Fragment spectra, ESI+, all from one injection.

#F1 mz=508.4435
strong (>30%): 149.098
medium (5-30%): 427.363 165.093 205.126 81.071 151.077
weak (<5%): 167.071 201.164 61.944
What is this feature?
No annotation. Elutes at 7.9 min.

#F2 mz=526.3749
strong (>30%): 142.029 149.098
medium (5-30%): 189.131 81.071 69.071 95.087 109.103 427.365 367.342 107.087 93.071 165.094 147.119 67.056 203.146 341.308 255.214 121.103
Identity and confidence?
No annotation. Elutes at 6.7 min.

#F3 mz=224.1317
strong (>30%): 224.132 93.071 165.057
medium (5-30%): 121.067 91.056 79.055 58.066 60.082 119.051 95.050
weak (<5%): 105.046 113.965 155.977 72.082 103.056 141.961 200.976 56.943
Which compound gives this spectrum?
Not annotated. Elutes at 5.1 min.

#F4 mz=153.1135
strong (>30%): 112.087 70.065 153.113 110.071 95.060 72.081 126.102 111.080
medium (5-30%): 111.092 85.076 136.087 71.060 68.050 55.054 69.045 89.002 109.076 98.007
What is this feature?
Ion formula C7H13N4+; adduct and structure open. (p = 0.99). Elutes at 8.6 min.
Peaks:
- 153.113 = C7H13N4+ (precursor)
- 136.087 = C7H10N3+ (NH3 lost)
- 126.102 = C6H12N3+ (HCN lost)
- 112.087 = C5H10N3+ (C2H3N lost)
- 111.092 = C6H11N2+ (CH2N2 lost)
- 110.071 = C5H8N3+ (C2H5N lost)
- 109.076 = C6H9N2+ (CH4N2 lost)
- 95.060 = C5H7N2+ (C2H6N2 lost)
- 85.076 = C4H9N2+ (C3H4N2 lost)
- 72.081 = C4H10N+ (C3H3N3 lost)
- 71.060 = C3H7N2+ (C4H6N2 lost)
- 70.065 = C4H8N+ (C3H5N3 lost)
- 69.045 = C3H5N2+ (C4H8N2 lost)
- 68.050 = C4H6N+ (C3H7N3 lost)
- 55.054 = C4H7+ (C3H6N4 lost)

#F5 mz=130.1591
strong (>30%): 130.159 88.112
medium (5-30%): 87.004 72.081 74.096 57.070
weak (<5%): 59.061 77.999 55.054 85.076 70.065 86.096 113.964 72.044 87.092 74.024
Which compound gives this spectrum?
Ion formula C8H20N+; adduct and structure open. Class: Organonitrogen compounds. (p = 0.96). Elutes at 8.7 min.
Peaks:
- 130.159 = C8H20N+ (precursor)
- 88.112 = C5H14N+ (C3H6 lost)
- 74.096 = C4H12N+ (C4H8 lost)
- 72.081 = C4H10N+ (C4H10 lost)
- 57.070 = C4H9+ (C4H11N lost)

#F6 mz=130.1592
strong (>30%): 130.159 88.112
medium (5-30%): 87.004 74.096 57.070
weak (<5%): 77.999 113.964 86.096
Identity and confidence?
Ion formula C8H20N+; adduct and structure open. Class: Organonitrogen compounds. May be an in-source fragment. (p = 1.00). Elutes at 8.5 min.
Peaks:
- 130.159 = C8H20N+ (precursor)
- 88.112 = C5H14N+ (C3H6 lost)
- 74.096 = C4H12N+ (C4H8 lost)
- 57.070 = C4H9+ (C4H11N lost)

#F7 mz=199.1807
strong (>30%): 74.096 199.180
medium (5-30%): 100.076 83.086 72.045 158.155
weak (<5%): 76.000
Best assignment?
Ion C11H23N2O+, likely [M+H]+ of C11H22N2O; structure open. Class: Organic carbonic acids and derivatives. (p = 0.96). Elutes at 8.7 min.
Peaks:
- 199.180 = C11H23N2O+ (precursor)
- 158.155 = C9H20NO+ (C2H3N lost)
- 100.076 = C5H10NO+ (C6H13N lost)
- 83.086 = C6H11+
- 74.096 = C4H12N+
- 72.045 = C3H6NO+
Structure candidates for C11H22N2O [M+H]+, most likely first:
- 3-cyclohexyl-1,1-diethylurea, CCN(CC)C(=O)NC1CCCCC1 0.20
- not listed 0.80

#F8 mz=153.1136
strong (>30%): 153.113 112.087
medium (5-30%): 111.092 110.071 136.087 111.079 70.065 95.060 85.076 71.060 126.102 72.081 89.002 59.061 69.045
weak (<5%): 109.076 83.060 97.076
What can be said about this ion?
Ion formula C7H13N4+; adduct and structure open. (p = 1.00). Elutes at 8.6 min.
Peaks:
- 153.113 = C7H13N4+ (precursor)
- 136.087 = C7H10N3+ (NH3 lost)
- 126.102 = C6H12N3+ (HCN lost)
- 112.087 = C5H10N3+ (C2H3N lost)
- 111.092 = C6H11N2+ (CH2N2 lost)
- 110.071 = C5H8N3+ (C2H5N lost)
- 109.076 = C6H9N2+ (CH4N2 lost)
- 95.060 = C5H7N2+ (C2H6N2 lost)
- 85.076 = C4H9N2+ (C3H4N2 lost)
- 83.060 = C4H7N2+ (C3H6N2 lost)
- 72.081 = C4H10N+ (C3H3N3 lost)
- 71.060 = C3H7N2+ (C4H6N2 lost)
- 70.065 = C4H8N+ (C3H5N3 lost)
- 69.045 = C3H5N2+ (C4H8N2 lost)
- 59.061 = C2H7N2+ (C5H6N2 lost)

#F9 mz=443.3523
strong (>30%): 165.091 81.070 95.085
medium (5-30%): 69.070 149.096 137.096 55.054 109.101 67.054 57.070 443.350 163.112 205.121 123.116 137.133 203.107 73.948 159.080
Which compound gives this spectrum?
Ion formula C29H47O3+; adduct and structure open. Class: Prenol lipids. (p = 1.00). Elutes at 8.7 min.
Peaks:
- 443.350 = C29H47O3+ (precursor)
- 205.121 = C13H17O2+
- 203.107 = C13H15O2+
- 165.091 = C10H13O2+
- 163.112 = C11H15O+
- 159.080 = C11H11O+
- 149.096 = C10H13O+
- 137.133 = C10H17+
- 137.096 = C9H13O+
- 123.116 = C9H15+
- 109.101 = C8H13+
- 95.085 = C7H11+
- 81.070 = C6H9+
- 69.070 = C5H9+
- 67.054 = C5H7+
- 57.070 = C4H9+
- 55.054 = C4H7+

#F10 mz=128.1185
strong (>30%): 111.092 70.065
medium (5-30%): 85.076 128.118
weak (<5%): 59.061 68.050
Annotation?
Ion formula C6H14N3+; adduct and structure open. (p = 1.00). Elutes at 8.4 min.
Peaks:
- 128.118 = C6H14N3+ (precursor)
- 111.092 = C6H11N2+ (NH3 lost)
- 85.076 = C4H9N2+ (C2H5N lost)
- 70.065 = C4H8N+ (C2H6N2 lost)
- 59.061 = C2H7N2+ (C4H7N lost)
Structure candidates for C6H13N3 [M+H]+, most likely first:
- (2-methyl-1,4,5,6-tetrahydropyrimidin-6-yl)methanamine, CC1=NCCC(CN)N1 0.10
- 3-(3-aminopropylamino)propanenitrile, N#CCCNCCCN 0.06
- not listed 0.84

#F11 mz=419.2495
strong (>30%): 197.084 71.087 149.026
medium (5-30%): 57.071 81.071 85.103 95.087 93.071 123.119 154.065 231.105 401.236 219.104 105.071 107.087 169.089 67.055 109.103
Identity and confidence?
No annotation. Elutes at 7.6 min.

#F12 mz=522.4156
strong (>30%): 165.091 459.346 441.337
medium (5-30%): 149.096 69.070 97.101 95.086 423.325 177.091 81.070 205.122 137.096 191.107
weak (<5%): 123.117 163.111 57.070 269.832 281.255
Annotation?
Ion C31H56NO5+, likely [M+NH4]+ of C31H52O5; structure open. Class: Prenol lipids. (p = 0.94). Elutes at 8.6 min.
Peaks:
- 459.346 = C29H47O4+ (C2H9NO lost)
- 441.337 = C29H45O3+ (C2H11NO2 lost)
- 423.325 = C29H43O2+ (C2H13NO3 lost)
- 205.122 = C13H17O2+
- 191.107 = C12H15O2+
- 177.091 = C11H13O2+
- 165.091 = C10H13O2+
- 163.111 = C11H15O+
- 149.096 = C10H13O+
- 137.096 = C9H13O+
- 123.117 = C9H15+
- 97.101 = C7H13+
- 95.086 = C7H11+
- 81.070 = C6H9+
- 69.070 = C5H9+
- 57.070 = C4H9+

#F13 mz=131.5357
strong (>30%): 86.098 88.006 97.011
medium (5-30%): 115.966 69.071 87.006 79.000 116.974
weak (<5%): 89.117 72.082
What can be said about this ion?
No annotation. Elutes at 7.3 min.

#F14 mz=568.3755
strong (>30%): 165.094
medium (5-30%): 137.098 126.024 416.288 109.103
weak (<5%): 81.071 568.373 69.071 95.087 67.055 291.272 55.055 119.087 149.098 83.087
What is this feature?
No annotation. Elutes at 7.9 min.

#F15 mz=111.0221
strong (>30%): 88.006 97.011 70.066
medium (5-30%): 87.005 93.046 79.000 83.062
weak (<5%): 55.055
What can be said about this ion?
Unassigned. Elutes at 7.8 min.

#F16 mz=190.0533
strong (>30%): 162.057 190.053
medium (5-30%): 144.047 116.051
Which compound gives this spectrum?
Ion C7H12NO3S+, likely [M+H]+ of C7H11NO3S; structure open. Class: Carboxylic acids and derivatives. (p = 0.97). Elutes at 4.6 min.
Peaks:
- 190.053 = C7H12NO3S+ (precursor)
- 162.057 = C6H12NO2S+ (CO lost)
- 144.047 = C6H10NOS+ (CH2O2 lost)
Structure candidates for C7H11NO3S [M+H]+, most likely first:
- CC(NC1CCSC1=O)C(=O)O 0.11
- CC1(C)SCC(C(=O)O)N1C=O 0.10
- 3-[formyl(methyl)amino]thiolane-3-carboxylic acid, CN(C=O)C1(C(=O)O)CCSC1 0.05
- 3-formyl-5,5-dimethyl-1,3-thiazolidine-4-carboxylic acid, CC1(C)SCN(C=O)C1C(=O)O 0.04
- 6,6-dimethyl-5-oxothiomorpholine-3-carboxylic acid, CC1(C)SCC(C(=O)O)NC1=O 0.04
- not listed 0.66

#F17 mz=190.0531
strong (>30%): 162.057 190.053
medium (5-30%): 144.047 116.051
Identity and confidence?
Ion C7H12NO3S+, likely [M+H]+ of C7H11NO3S; structure open. Class: Carboxylic acids and derivatives. (p = 0.97). Elutes at 4.7 min.
Peaks:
- 190.053 = C7H12NO3S+ (precursor)
- 162.057 = C6H12NO2S+ (CO lost)
Structure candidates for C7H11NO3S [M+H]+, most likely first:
- CC(NC1CCSC1=O)C(=O)O 0.11
- CC1(C)SCC(C(=O)O)N1C=O 0.10
- 3-[formyl(methyl)amino]thiolane-3-carboxylic acid, CN(C=O)C1(C(=O)O)CCSC1 0.05
- 3-formyl-5,5-dimethyl-1,3-thiazolidine-4-carboxylic acid, CC1(C)SCN(C=O)C1C(=O)O 0.04
- 6,6-dimethyl-5-oxothiomorpholine-3-carboxylic acid, CC1(C)SCC(C(=O)O)NC1=O 0.04
- not listed 0.66

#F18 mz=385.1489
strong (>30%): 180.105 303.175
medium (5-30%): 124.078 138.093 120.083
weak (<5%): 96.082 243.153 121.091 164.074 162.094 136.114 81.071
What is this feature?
Ion C20H22FN4OS+; neutral C20H21FN4OS, RDBE 12; structure open. Elutes at 4.7 min.
Peaks:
- 120.083 = C5H11FNO+

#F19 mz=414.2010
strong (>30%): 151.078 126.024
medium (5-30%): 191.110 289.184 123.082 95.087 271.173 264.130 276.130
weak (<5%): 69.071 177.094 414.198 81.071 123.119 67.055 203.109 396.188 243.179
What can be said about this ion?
Level 4: C23H29FN3OS+. Elutes at 5.4 min.
Peaks:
- 414.198 = C23H29FN3OS+ (precursor)
- 126.024 = C5H6N2S+•

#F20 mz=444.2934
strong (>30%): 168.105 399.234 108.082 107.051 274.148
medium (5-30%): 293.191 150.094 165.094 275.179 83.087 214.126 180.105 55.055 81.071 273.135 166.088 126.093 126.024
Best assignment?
No confident match or formula. Elutes at 5.7 min.

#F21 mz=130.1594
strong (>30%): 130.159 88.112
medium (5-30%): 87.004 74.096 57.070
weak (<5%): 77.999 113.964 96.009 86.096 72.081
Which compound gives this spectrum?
Ion formula C8H20N+; adduct and structure open. Class: Organonitrogen compounds. (p = 1.00). Elutes at 8.4 min.
Peaks:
- 130.159 = C8H20N+ (precursor)
- 88.112 = C5H14N+ (C3H6 lost)
- 74.096 = C4H12N+ (C4H8 lost)
- 57.070 = C4H9+ (C4H11N lost)

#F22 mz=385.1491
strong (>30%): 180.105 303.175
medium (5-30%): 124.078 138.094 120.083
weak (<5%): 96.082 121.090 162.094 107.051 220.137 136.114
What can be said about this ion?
Level 4: C20H21FN4OS | [M+H]+. Elutes at 4.5 min.
Peaks:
- 120.083 = C5H11FNO+

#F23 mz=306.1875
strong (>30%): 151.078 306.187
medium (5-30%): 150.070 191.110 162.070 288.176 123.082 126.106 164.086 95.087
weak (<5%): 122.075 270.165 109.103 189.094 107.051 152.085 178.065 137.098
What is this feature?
No confident match or formula. Elutes at 6.4 min.

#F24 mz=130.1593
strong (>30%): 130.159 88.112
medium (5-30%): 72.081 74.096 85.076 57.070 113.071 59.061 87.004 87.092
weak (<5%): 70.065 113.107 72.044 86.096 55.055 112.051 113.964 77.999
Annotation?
Ion formula C8H20N+; adduct and structure open. Class: Organonitrogen compounds. (p = 1.00). Elutes at 8.8 min.
Peaks:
- 130.159 = C8H20N+ (precursor)
- 88.112 = C5H14N+ (C3H6 lost)
- 86.096 = C5H12N+ (C3H8 lost)
- 74.096 = C4H12N+ (C4H8 lost)
- 72.081 = C4H10N+ (C4H10 lost)
- 57.070 = C4H9+ (C4H11N lost)
- 55.055 = C4H7+ (C4H13N lost)

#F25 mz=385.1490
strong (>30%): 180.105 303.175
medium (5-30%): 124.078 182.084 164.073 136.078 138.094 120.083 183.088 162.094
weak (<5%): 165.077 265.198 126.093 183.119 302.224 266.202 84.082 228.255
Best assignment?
C20H22FN4OS+ fits the precursor and fragments; [M+H]+ of C20H21FN4OS. Structure not assigned. Elutes at 4.7 min.
Peaks:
- 162.094 = C7H16NOS+
- 120.083 = C5H11FNO+

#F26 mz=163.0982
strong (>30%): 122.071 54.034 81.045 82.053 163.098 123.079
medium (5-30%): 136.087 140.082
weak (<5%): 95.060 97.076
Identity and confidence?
Ion formula C8H11N4+; adduct and structure open. (p = 1.00). Elutes at 8.4 min.
Peaks:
- 163.098 = C8H11N4+ (precursor)
- 136.087 = C7H10N3+ (HCN lost)
- 123.079 = C6H9N3+•
- 122.071 = C6H8N3+ (C2H3N lost)
- 95.060 = C5H7N2+ (C3H4N2 lost)
- 81.045 = C4H5N2+ (C4H6N2 lost)
- 54.034 = C3H4N+

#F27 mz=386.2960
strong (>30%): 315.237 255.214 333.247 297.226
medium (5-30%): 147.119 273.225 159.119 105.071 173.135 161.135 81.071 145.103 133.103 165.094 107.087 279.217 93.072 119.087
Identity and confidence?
Unknown. Elutes at 5.1 min.

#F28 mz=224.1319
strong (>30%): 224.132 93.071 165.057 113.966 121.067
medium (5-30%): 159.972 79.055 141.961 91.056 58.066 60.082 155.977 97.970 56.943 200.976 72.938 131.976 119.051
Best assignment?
No confident match or formula. Elutes at 7.4 min.

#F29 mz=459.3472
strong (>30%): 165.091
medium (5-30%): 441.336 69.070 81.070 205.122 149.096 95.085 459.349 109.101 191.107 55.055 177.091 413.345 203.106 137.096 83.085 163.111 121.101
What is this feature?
Ion formula C29H47O4+; adduct and structure open. Class: Prenol lipids. (p = 1.00). Elutes at 8.6 min.
Peaks:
- 459.349 = C29H47O4+ (precursor)
- 441.336 = C29H45O3+ (H2O lost)
- 205.122 = C13H17O2+
- 203.106 = C13H15O2+
- 191.107 = C12H15O2+
- 177.091 = C11H13O2+
- 165.091 = C10H13O2+
- 163.111 = C11H15O+
- 149.096 = C10H13O+
- 137.096 = C9H13O+
- 121.101 = C9H13+
- 109.101 = C8H13+
- 95.085 = C7H11+
- 83.085 = C6H11+
- 81.070 = C6H9+
- 69.070 = C5H9+
- 55.055 = C4H7+

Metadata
Species: Mus musculus
Mass spectrometer: Q Exactive
Project: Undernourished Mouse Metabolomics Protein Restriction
